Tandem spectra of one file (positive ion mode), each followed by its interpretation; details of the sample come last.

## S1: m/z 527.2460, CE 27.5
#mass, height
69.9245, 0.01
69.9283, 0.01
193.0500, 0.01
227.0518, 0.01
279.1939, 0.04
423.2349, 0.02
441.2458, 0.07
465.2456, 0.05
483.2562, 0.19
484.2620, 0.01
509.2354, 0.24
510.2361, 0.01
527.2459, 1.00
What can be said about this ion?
C24H40NaO11+; most likely C24H40O11 as [M+Na]+. No structure assigned.
Peak assignments: 527.2459: C24H40NaO11+ precursor; 509.2354: C24H38NaO10+ (loss of H2O); 483.2562: C23H40NaO9+ (loss of CO2); 465.2456: C23H38NaO8+ (loss of CH2O3); 441.2458: C21H38NaO8+ (loss of C3H2O3); 423.2349: C21H36NaO7+; 279.1939: C15H28NaO3+; 227.0518: C8H12NaO6+; 193.0500: C10H9O4+

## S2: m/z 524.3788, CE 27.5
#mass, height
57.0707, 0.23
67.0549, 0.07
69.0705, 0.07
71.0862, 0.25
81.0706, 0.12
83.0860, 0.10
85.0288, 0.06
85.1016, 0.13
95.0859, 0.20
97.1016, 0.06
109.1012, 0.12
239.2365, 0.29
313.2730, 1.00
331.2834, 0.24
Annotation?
C26H54NO9+; most likely C26H50O9 as [M+NH4]+. No structure assigned.
Peak assignments: 331.2834: C19H39O4+; 313.2730: C19H37O3+; 239.2365: C16H31O+; 109.1012: C8H13+; 97.1016: C7H13+; 95.0859: C7H11+; 85.1016: C6H13+; 85.0288: C4H5O2+; 83.0860: C6H11+; 81.0706: C6H9+; 71.0862: C5H11+; 69.0705: C5H9+; 67.0549: C5H7+; 57.0707: C4H9+

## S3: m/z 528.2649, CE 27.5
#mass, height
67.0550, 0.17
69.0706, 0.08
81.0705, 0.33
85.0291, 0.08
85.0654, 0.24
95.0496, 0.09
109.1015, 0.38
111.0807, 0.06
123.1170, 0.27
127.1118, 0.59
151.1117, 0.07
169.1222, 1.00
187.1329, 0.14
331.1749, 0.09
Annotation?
C22H42NO13+; most likely C22H38O13 as [M+NH4]+. No structure assigned.
Peak assignments: 331.1749: C16H27O7+; 187.1329: C10H19O3+; 169.1222: C10H17O2+; 151.1117: C10H15O+; 127.1118: C8H15O+; 123.1170: C9H15+; 111.0807: C7H11O+; 109.1015: C8H13+; 95.0496: C6H7O+; 85.0654: C5H9O+; 85.0291: C4H5O2+; 81.0705: C6H9+; 69.0706: C5H9+; 67.0550: C5H7+

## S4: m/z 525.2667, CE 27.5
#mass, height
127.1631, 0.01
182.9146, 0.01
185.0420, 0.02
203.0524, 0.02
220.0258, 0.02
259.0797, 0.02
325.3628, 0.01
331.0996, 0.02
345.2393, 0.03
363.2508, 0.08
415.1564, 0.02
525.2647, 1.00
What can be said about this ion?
Not annotated.

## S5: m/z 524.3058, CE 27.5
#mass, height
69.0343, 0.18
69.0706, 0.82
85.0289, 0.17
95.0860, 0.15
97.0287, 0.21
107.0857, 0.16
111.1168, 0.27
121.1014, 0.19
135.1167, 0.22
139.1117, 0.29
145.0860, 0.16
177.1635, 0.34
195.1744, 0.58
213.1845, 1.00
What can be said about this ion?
C24H46NO11+; most likely C24H42O11 as [M+NH4]+. No structure assigned.
Peak assignments: 213.1845: C13H25O2+; 195.1744: C13H23O+; 177.1635: C13H21+; 145.0860: C7H13O3+; 139.1117: C9H15O+; 135.1167: C10H15+; 121.1014: C9H13+; 111.1168: C8H15+; 107.0857: C8H11+; 97.0287: C5H5O2+; 95.0860: C7H11+; 85.0289: C4H5O2+; 69.0706: C5H9+; 69.0343: C4H5O+

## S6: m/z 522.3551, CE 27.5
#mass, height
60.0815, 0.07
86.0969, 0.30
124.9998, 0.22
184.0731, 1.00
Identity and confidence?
Level 3: LPC 18:1 | C26H52NO7P | [M+H]+. Double-bond position and branching are not determined.
Peak assignments: 184.0731: C5H15NO4P+; 124.9998: C2H6O4P+; 86.0969: C5H12N+; 60.0815: C3H10N+

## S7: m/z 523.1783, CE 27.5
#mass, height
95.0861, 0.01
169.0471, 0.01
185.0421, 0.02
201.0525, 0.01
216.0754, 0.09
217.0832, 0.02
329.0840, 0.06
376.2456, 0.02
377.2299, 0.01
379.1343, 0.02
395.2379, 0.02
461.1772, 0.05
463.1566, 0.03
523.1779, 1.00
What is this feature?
C23H32NaO12+; most likely C23H32O12 as [M+Na]+. No structure assigned. Class: Saccharolipids.
Chance of each structure for C23H32O12 [M+Na]+: CC=Cc1cc(OC)c(OC2OC(COC(=O)CC(C)(O)CC(=O)O)C(O)C(O)C2O)c(OC)c1 (in silico), p=17%; none of these, p=83%
Peak assignments: 523.1779: C23H32NaO12+ precursor; 463.1566: C21H28NaO10+ (loss of C2H4O2); 461.1772: C22H30NaO9+ (loss of CH2O3); 329.0840: C12H18NaO9+; 217.0832: C11H14NaO3+; 216.0754: C11H13NaO3+•; 201.0525: C10H10NaO3+; 185.0421: C6H10NaO5+; 169.0471: C6H10NaO4+; 95.0861: C7H11+

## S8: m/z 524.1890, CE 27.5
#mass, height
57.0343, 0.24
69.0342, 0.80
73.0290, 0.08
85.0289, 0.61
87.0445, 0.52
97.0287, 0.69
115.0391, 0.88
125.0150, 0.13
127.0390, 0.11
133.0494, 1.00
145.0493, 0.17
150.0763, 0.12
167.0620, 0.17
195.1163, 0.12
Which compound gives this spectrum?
C22H35ClNO11+; most likely C22H31ClO11 as [M+NH4]+. No structure assigned.
Peak assignments: 195.1163: C15H15+; 167.0620: C10H12Cl+; 150.0763: C5H12NO4+; 145.0493: C6H9O4+; 133.0494: C5H9O4+; 127.0390: C6H7O3+; 125.0150: C7H6Cl+; 115.0391: C5H7O3+; 97.0287: C5H5O2+; 87.0445: C4H7O2+; 85.0289: C4H5O2+; 73.0290: C3H5O2+; 69.0342: C4H5O+; 57.0343: C3H5O+

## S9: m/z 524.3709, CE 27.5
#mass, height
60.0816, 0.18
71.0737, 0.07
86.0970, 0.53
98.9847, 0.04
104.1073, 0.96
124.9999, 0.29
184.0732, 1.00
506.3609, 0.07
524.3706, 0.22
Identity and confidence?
Lipid: LPC 18:0 (C26H54NO7P, [M+H]+).
Peak assignments: 524.3706: C26H55NO7P+ precursor; 506.3609: C26H53NO6P+ (loss of H2O); 184.0732: C5H15NO4P+; 124.9999: C2H6O4P+; 104.1073: C5H14NO+; 98.9847: H4O4P+; 86.0970: C5H12N+; 60.0816: C3H10N+

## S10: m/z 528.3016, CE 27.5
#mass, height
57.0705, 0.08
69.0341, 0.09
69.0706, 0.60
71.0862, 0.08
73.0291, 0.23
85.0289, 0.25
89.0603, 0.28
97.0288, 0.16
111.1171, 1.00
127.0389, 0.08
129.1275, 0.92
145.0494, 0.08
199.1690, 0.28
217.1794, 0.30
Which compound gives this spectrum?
C23H46NO12+; most likely C23H42O12 as [M+NH4]+. No structure assigned.
Peak assignments: 217.1794: C12H25O3+; 199.1690: C12H23O2+; 145.0494: C6H9O4+; 129.1275: C8H17O+; 127.0389: C6H7O3+; 111.1171: C8H15+; 97.0288: C5H5O2+; 89.0603: C4H9O2+; 85.0289: C4H5O2+; 73.0291: C3H5O2+; 71.0862: C5H11+; 69.0706: C5H9+; 69.0341: C4H5O+; 57.0705: C4H9+

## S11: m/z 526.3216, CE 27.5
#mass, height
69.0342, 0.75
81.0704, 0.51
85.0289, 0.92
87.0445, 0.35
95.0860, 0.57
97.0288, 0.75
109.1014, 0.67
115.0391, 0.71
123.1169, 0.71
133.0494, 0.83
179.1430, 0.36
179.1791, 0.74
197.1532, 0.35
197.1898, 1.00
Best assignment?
C24H48NO11+; most likely C24H44O11 as [M+NH4]+. No structure assigned.
Peak assignments: 197.1898: C13H25O+; 197.1532: C12H21O2+; 179.1791: C13H23+; 179.1430: C12H19O+; 133.0494: C5H9O4+; 123.1169: C9H15+; 115.0391: C5H7O3+; 109.1014: C8H13+; 97.0288: C5H5O2+; 95.0860: C7H11+; 87.0445: C4H7O2+; 85.0289: C4H5O2+; 81.0704: C6H9+; 69.0342: C4H5O+

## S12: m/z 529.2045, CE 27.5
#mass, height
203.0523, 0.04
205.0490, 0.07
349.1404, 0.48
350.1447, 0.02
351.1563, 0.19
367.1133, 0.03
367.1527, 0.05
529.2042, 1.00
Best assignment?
C26H34NaO10+; most likely C26H34O10 as [M+Na]+. No structure assigned.
Peak assignments: 529.2042: C26H34NaO10+ precursor; 367.1527: C20H24NaO5+; 351.1563: C20H24NaO4+; 349.1404: C20H22NaO4+; 205.0490: C11H9O4+; 203.0523: C6H12NaO6+

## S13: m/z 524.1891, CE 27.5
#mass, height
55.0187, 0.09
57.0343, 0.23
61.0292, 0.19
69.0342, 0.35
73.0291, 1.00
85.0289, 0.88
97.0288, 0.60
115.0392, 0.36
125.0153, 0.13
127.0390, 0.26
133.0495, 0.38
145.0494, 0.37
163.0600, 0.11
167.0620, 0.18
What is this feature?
C22H35ClNO11+; most likely C22H31ClO11 as [M+NH4]+. No structure assigned.
Peak assignments: 167.0620: C10H12Cl+; 163.0600: C6H11O5+; 145.0494: C6H9O4+; 133.0495: C5H9O4+; 127.0390: C6H7O3+; 125.0153: C7H6Cl+; 115.0392: C5H7O3+; 97.0288: C5H5O2+; 85.0289: C4H5O2+; 73.0291: C3H5O2+; 69.0342: C4H5O+; 61.0292: C2H5O2+; 57.0343: C3H5O+; 55.0187: C3H3O+

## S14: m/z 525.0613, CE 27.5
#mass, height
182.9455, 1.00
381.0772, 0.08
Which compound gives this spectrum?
Unassigned.

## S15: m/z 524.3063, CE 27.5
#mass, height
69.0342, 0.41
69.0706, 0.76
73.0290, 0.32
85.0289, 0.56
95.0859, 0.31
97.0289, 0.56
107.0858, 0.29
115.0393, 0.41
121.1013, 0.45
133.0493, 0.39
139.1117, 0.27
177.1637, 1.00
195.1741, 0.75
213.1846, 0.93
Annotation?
C24H46NO11+; most likely C24H42O11 as [M+NH4]+. No structure assigned.
Peak assignments: 213.1846: C13H25O2+; 195.1741: C13H23O+; 177.1637: C13H21+; 139.1117: C9H15O+; 133.0493: C5H9O4+; 121.1013: C9H13+; 115.0393: C5H7O3+; 107.0858: C8H11+; 97.0289: C5H5O2+; 95.0859: C7H11+; 85.0289: C4H5O2+; 73.0290: C3H5O2+; 69.0706: C5H9+; 69.0342: C4H5O+

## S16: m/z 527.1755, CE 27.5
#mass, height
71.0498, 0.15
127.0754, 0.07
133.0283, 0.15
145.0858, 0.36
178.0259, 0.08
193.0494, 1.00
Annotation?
The ion is C24H31O13+. Class: Coumarins and derivatives.
Peak assignments: 193.0494: C10H9O4+; 145.0858: C7H13O3+; 133.0283: C8H5O2+; 127.0754: C7H11O2+; 71.0498: C4H7O+

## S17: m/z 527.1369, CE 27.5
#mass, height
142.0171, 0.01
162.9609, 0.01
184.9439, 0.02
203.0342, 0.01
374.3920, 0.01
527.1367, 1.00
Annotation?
Unassigned.

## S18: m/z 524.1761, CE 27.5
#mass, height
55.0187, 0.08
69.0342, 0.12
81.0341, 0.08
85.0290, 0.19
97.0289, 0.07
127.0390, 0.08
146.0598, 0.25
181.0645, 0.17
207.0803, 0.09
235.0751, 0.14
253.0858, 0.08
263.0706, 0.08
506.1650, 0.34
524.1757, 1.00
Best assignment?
Best ion formula, uncertain: C24H30NO12+.
Peak assignments: 524.1757: C24H30NO12+ precursor; 506.1650: C24H28NO11+ (loss of H2O); 263.0706: C17H11O3+; 253.0858: C16H13O3+; 235.0751: C16H11O2+; 207.0803: C15H11O+; 181.0645: C13H9O+; 146.0598: C9H8NO+; 127.0390: C6H7O3+; 97.0289: C5H5O2+; 85.0290: C4H5O2+; 81.0341: C5H5O+; 69.0342: C4H5O+; 55.0187: C3H3O+

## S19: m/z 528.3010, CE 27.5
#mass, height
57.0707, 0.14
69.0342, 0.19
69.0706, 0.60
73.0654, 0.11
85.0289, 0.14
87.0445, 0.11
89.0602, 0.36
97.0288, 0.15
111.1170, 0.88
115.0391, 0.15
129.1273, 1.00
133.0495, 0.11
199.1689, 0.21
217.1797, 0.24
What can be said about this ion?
C23H46NO12+; most likely C23H42O12 as [M+NH4]+. No structure assigned.
Peak assignments: 217.1797: C12H25O3+; 199.1689: C12H23O2+; 133.0495: C5H9O4+; 129.1273: C8H17O+; 115.0391: C5H7O3+; 111.1170: C8H15+; 97.0288: C5H5O2+; 89.0602: C4H9O2+; 87.0445: C4H7O2+; 85.0289: C4H5O2+; 73.0654: C4H9O+; 69.0706: C5H9+; 69.0342: C4H5O+; 57.0707: C4H9+

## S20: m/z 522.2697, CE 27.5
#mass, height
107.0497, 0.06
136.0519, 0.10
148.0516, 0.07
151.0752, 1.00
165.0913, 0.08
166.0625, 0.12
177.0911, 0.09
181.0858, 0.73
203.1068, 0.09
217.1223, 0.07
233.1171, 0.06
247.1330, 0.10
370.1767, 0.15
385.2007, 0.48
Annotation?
C27H40NO9+; most likely C27H36O9 as [M+NH4]+. No structure assigned.
Chance of each structure for C27H36O9 [M+NH4]+: COc1ccc(CC(COC(C)=O)C(COC(C)=O)Cc2cc(OC)c(OC)c(OC)c2)cc1OC, p=50%; none of these, p=50%
Peak assignments: 385.2007: C23H29O5+; 370.1767: C22H26O5+•; 247.1330: C15H19O3+; 233.1171: C14H17O3+; 217.1223: C14H17O2+; 203.1068: C13H15O2+; 181.0858: C10H13O3+; 177.0911: C11H13O2+; 166.0625: C9H10O3+•; 165.0913: C10H13O2+; 151.0752: C9H11O2+; 136.0519: C8H8O2+•; 107.0497: C7H7O+

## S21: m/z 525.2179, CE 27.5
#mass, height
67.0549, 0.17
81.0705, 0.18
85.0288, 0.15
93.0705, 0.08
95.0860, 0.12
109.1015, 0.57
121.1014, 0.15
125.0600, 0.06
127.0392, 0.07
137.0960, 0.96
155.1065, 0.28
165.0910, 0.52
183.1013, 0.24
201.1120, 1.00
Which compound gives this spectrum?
The ion is C22H37O14+.
Peak assignments: 201.1120: C10H17O4+; 183.1013: C10H15O3+; 165.0910: C10H13O2+; 155.1065: C9H15O2+; 137.0960: C9H13O+; 127.0392: C6H7O3+; 125.0600: C7H9O2+; 121.1014: C9H13+; 109.1015: C8H13+; 95.0860: C7H11+; 93.0705: C7H9+; 85.0288: C4H5O2+; 81.0705: C6H9+; 67.0549: C5H7+

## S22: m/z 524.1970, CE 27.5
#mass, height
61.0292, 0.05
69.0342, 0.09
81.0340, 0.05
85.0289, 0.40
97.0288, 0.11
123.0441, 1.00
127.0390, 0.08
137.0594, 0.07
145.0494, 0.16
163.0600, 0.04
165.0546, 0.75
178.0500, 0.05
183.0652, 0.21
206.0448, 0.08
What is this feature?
C21H34NO14+; most likely C21H30O14 as [M+NH4]+. No structure assigned. Class: Organooxygen compounds.
Chance of each structure for C21H30O14 [M+NH4]+: Perseitol Heptaacetate, CC(=O)OCC(OC(C)=O)C(OC(C)=O)C(OC(C)=O)C(OC(C)=O)C(COC(C)=O)OC(C)=O, p=14%; none of these, p=86%
Peak assignments: 206.0448: C10H8NO4+; 183.0652: C9H11O4+; 178.0500: C9H8NO3+; 165.0546: C9H9O3+; 163.0600: C6H11O5+; 145.0494: C6H9O4+; 137.0594: C8H9O2+; 127.0390: C6H7O3+; 123.0441: C7H7O2+; 97.0288: C5H5O2+; 85.0289: C4H5O2+; 81.0340: C5H5O+; 69.0342: C4H5O+; 61.0292: C2H5O2+

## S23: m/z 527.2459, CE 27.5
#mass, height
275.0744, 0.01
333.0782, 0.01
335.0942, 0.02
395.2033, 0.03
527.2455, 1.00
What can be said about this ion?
C24H40NaO11+; most likely C24H40O11 as [M+Na]+. No structure assigned.
Peak assignments: 527.2455: C24H40NaO11+ precursor; 395.2033: C19H32NaO7+; 335.0942: C11H20NaO10+; 333.0782: C11H18NaO10+; 275.0744: C9H16NaO8+

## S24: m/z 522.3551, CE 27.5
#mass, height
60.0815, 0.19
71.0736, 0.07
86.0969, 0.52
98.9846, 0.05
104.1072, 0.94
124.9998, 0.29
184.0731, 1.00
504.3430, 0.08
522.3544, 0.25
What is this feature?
Lipid: LPC 18:1 (C26H52NO7P, [M+H]+).
Peak assignments: 522.3544: C26H53NO7P+ precursor; 504.3430: C26H51NO6P+ (loss of H2O); 184.0731: C5H15NO4P+; 124.9998: C2H6O4P+; 104.1072: C5H14NO+; 98.9846: H4O4P+; 86.0969: C5H12N+; 60.0815: C3H10N+

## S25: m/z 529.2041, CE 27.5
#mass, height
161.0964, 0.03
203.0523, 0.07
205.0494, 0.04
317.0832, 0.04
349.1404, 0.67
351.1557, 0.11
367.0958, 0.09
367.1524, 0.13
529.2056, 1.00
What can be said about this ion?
C26H34NaO10+; most likely C26H34O10 as [M+Na]+. No structure assigned.
Peak assignments: 529.2056: C26H34NaO10+ precursor; 367.1524: C20H24NaO5+; 351.1557: C20H24NaO4+; 349.1404: C20H22NaO4+; 317.0832: C11H18NaO9+; 205.0494: C11H9O4+; 203.0523: C6H12NaO6+; 161.0964: C11H13O+

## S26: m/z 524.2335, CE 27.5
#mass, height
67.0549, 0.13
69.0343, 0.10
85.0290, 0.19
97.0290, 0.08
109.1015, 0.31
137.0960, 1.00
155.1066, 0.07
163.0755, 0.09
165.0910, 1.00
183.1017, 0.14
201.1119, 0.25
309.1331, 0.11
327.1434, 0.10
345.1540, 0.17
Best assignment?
C22H38NO13+; most likely C22H34O13 as [M+NH4]+. No structure assigned.
Peak assignments: 345.1540: C16H25O8+; 327.1434: C16H23O7+; 201.1119: C10H17O4+; 183.1017: C10H15O3+; 165.0910: C10H13O2+; 163.0755: C10H11O2+; 155.1066: C9H15O2+; 137.0960: C9H13O+; 109.1015: C8H13+; 97.0290: C5H5O2+; 85.0290: C4H5O2+; 69.0343: C4H5O+; 67.0549: C5H7+

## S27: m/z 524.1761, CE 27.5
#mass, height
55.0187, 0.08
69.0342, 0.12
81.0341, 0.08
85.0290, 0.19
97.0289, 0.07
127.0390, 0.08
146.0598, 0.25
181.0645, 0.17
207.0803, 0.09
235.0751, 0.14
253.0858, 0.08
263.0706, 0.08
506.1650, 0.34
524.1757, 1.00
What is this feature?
Best ion formula, uncertain: C24H30NO12+.
Peak assignments: 524.1757: C24H30NO12+ precursor; 506.1650: C24H28NO11+ (loss of H2O); 263.0706: C17H11O3+; 253.0858: C16H13O3+; 235.0751: C16H11O2+; 207.0803: C15H11O+; 181.0645: C13H9O+; 146.0598: C9H8NO+; 127.0390: C6H7O3+; 97.0289: C5H5O2+; 85.0290: C4H5O2+; 81.0341: C5H5O+; 69.0342: C4H5O+; 55.0187: C3H3O+

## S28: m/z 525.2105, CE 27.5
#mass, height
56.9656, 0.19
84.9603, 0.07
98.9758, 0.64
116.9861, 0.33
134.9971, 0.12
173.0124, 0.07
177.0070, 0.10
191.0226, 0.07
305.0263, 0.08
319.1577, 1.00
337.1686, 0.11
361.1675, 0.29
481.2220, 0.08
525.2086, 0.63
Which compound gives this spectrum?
Unknown.

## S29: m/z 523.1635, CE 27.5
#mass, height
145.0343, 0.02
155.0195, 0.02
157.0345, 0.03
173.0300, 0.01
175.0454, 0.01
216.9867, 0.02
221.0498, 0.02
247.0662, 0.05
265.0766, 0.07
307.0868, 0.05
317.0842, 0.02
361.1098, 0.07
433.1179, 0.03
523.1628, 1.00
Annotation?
Unknown.

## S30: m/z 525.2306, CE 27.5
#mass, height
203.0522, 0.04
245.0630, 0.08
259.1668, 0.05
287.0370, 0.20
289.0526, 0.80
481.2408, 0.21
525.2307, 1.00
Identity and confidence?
C24H38NaO11+; most likely C24H38O11 as [M+Na]+. No structure assigned.
Peak assignments: 525.2307: C24H38NaO11+ precursor; 481.2408: C23H38NaO9+ (loss of CO2); 289.0526: C9H14NaO9+; 287.0370: C9H12NaO9+; 259.1668: C15H24NaO2+; 245.0630: C8H14NaO7+; 203.0522: C6H12NaO6+

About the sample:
Organism listed for the study: Clematis chinensis
Instrument: Q Exactive
Project: Reference metabolome of Clematis chinensis, several tissues, redundant spectra removed
